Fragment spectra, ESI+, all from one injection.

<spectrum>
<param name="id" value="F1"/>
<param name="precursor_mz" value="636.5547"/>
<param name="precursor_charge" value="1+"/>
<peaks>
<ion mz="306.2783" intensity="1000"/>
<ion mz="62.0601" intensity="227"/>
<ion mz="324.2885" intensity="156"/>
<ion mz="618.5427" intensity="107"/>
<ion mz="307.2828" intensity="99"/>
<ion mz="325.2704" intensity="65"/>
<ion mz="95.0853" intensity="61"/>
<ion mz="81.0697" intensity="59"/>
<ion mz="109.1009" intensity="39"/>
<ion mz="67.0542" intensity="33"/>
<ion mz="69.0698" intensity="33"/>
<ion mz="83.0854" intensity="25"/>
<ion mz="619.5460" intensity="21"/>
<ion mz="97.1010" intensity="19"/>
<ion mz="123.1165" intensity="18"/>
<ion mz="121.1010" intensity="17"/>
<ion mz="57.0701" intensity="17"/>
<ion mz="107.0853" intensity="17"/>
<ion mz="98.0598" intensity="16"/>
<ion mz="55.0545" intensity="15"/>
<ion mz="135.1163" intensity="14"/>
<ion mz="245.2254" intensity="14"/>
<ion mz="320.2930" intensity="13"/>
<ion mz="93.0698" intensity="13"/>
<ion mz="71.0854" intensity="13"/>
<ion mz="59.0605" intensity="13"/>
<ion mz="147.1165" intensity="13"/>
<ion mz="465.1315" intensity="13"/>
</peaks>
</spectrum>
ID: Composition C39H74NO5+; not identified further. Estimated probability 1.00. Retention 10.1 min.
Peak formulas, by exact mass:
- 62.0601 C2H8NO+
- 81.0697 C6H9+
- 95.0853 C7H11+
- 306.2783 C20H36NO+
- 324.2885 C20H38NO2+
- 618.5427 C39H72NO4+ loss of H2O

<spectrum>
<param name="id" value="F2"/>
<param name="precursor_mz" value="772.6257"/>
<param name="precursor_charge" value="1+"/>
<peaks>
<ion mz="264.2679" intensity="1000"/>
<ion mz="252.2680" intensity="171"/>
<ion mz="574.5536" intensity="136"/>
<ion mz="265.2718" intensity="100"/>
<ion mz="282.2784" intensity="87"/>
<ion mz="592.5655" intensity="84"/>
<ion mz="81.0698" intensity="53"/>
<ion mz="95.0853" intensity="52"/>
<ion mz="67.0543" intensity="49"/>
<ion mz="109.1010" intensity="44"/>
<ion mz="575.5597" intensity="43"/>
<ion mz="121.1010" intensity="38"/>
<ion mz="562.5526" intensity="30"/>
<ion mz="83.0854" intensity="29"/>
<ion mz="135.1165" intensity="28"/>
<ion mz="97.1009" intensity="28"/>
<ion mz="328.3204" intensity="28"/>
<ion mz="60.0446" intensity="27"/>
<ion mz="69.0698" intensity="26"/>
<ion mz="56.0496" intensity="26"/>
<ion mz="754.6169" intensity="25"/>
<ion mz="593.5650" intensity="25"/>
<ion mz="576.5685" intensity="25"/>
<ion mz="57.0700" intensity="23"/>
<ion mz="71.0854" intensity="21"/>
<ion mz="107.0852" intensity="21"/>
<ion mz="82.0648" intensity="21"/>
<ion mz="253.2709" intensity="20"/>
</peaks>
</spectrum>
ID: Likely formula C44H85NO9 ([M+H]+, ion C44H86NO9+). Estimated probability 0.99. Retention 11.1 min.
Peak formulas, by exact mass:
- 67.0543 C5H7+
- 81.0698 C6H9+
- 95.0853 C7H11+
- 109.1010 C8H13+
- 252.2680 C17H34N+
- 264.2679 C18H34N+
- 282.2784 C18H36NO+
- 574.5536 C38H72NO2+
- 592.5655 C38H74NO3+

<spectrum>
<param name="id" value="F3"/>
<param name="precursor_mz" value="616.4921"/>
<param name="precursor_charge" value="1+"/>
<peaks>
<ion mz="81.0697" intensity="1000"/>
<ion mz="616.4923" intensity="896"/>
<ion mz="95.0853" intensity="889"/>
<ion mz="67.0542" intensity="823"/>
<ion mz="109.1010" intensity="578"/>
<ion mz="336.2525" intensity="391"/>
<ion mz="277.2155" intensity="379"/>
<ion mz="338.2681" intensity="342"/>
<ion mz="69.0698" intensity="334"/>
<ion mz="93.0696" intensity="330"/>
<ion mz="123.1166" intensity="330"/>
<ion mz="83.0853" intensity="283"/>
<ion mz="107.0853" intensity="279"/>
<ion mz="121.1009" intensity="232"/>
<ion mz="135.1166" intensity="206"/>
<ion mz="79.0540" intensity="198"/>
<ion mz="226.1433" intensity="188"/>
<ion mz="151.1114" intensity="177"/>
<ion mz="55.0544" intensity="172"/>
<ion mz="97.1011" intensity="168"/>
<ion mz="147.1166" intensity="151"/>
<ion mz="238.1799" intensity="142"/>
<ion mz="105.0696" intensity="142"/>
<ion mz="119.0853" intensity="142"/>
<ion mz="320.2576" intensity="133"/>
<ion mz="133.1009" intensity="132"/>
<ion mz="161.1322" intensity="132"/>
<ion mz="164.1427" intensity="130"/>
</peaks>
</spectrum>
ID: Tentative composition C38H66NO5+. Estimated probability 0.81. Retention 10.5 min.
Peak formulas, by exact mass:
- 55.0544 C4H7+
- 67.0542 C5H7+
- 69.0698 C5H9+
- 79.0540 C6H7+
- 81.0697 C6H9+
- 83.0853 C6H11+
- 93.0696 C7H9+
- 95.0853 C7H11+
- 97.1011 C7H13+
- 105.0696 C8H9+
- 107.0853 C8H11+
- 109.1010 C8H13+
- 119.0853 C9H11+
- 121.1009 C9H13+
- 123.1166 C9H15+
- 133.1009 C10H13+
- 135.1166 C10H15+
- 147.1166 C11H15+
- 151.1114 C10H15O+
- 161.1322 C12H17+
- 164.1427 C11H18N+
- 226.1433 C12H20NO3+
- 238.1799 C14H24NO2+
- 277.2155 C18H29O2+
- 320.2576 C20H34NO2+
- 336.2525 C20H34NO3+
- 338.2681 C20H36NO3+
- 616.4923 precursor

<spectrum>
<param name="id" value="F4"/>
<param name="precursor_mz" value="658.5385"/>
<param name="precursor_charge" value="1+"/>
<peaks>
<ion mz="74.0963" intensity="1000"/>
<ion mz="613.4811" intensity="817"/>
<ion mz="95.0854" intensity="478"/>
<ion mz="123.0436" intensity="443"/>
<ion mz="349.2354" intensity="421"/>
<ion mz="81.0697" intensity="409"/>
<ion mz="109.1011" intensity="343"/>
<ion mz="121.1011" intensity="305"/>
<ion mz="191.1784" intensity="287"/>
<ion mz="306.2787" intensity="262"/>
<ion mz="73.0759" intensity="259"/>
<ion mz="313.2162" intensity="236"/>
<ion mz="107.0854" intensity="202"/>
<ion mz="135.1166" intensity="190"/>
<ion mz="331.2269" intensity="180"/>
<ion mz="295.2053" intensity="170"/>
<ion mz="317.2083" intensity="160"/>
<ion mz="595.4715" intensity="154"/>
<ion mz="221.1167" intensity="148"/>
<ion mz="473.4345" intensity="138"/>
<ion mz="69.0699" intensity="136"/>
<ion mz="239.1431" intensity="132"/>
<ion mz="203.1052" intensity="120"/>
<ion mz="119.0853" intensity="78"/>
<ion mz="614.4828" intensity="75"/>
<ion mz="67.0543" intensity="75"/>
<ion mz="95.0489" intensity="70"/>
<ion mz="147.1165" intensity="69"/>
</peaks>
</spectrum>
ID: Tentative composition C41H72NO5+. Estimated probability 0.56. Retention 10.9 min.
Peak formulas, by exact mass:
- 67.0543 C5H7+
- 69.0699 C5H9+
- 81.0697 C6H9+
- 95.0489 C6H7O+
- 95.0854 C7H11+
- 107.0854 C8H11+
- 109.1011 C8H13+
- 119.0853 C9H11+
- 121.1011 C9H13+
- 123.0436 C7H7O2+
- 135.1166 C10H15+
- 147.1165 C11H15+
- 191.1784 C14H23+
- 203.1052 C13H15O2+
- 221.1167 C13H17O3+
- 239.1431 C17H19O+
- 295.2053 C21H27O+
- 306.2787 C20H36NO+
- 313.2162 C21H29O2+
- 331.2269 C21H31O3+
- 349.2354 C21H33O4+
- 473.4345 C32H57O2+
- 595.4715 C39H63O4+ loss of C2H9NO
- 613.4811 C39H65O5+ loss of C2H7N

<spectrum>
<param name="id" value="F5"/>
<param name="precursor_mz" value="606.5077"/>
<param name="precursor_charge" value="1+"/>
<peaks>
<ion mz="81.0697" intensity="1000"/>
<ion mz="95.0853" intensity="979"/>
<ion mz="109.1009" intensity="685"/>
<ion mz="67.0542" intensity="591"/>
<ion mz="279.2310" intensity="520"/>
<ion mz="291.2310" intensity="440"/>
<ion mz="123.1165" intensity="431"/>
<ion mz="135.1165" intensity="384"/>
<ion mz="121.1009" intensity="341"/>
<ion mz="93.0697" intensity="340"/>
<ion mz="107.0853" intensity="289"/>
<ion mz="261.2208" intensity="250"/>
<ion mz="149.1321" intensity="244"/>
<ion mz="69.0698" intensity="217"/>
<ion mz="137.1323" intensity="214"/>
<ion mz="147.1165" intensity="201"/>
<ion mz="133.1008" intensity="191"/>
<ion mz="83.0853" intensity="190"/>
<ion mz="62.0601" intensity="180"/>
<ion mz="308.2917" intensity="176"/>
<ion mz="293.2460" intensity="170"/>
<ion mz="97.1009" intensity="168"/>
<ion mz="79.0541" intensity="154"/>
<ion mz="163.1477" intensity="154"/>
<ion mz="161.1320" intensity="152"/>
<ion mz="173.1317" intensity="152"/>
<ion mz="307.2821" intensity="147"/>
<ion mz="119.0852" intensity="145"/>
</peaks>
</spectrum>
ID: Tentative composition C37H68NO5+. Estimated probability 0.74. Retention 10.1 min.
Peak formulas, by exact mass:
- 67.0542 C5H7+
- 69.0698 C5H9+
- 79.0541 C6H7+
- 81.0697 C6H9+
- 83.0853 C6H11+
- 93.0697 C7H9+
- 95.0853 C7H11+
- 97.1009 C7H13+
- 107.0853 C8H11+
- 109.1009 C8H13+
- 119.0852 C9H11+
- 121.1009 C9H13+
- 123.1165 C9H15+
- 133.1008 C10H13+
- 135.1165 C10H15+
- 137.1323 C10H17+
- 147.1165 C11H15+
- 149.1321 C11H17+
- 161.1320 C12H17+
- 163.1477 C12H19+
- 173.1317 C13H17+
- 261.2208 C18H29O+
- 279.2310 C18H31O2+
- 291.2310 C19H31O2+
- 293.2460 C19H33O2+

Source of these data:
Species: Alternaria
Mass spectrometer: Q Exactive
This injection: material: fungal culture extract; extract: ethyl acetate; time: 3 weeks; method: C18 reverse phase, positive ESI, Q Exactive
Title: Chemical and Genetic Fungal Diversity
